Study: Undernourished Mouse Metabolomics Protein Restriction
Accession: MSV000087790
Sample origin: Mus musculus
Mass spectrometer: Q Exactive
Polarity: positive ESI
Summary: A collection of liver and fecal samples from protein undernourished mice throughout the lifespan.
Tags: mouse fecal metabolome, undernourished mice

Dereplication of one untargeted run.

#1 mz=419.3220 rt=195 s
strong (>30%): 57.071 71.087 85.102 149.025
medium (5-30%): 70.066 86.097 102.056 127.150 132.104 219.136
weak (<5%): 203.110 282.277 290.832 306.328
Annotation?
Unknown.

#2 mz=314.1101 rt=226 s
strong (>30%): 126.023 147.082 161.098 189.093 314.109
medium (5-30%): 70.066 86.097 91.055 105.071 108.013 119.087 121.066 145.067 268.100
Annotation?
Not annotated.

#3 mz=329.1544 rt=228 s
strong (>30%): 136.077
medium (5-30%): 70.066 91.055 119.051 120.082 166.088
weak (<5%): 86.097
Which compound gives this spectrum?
Unknown.

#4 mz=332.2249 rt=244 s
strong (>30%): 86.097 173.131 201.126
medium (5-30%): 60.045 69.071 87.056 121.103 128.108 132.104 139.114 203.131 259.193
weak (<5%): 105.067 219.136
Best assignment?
Unknown.

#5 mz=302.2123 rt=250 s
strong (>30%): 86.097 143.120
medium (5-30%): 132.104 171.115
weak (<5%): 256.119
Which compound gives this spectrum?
Unassigned.

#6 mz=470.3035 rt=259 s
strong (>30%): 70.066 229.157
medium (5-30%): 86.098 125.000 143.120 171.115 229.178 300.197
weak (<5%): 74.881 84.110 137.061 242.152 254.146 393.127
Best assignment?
Not annotated.

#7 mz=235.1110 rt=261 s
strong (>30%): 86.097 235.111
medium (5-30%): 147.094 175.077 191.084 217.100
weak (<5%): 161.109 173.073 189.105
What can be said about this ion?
No confident match or formula.

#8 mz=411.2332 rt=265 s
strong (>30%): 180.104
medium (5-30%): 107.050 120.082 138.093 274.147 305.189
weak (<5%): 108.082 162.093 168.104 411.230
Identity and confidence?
No annotation.
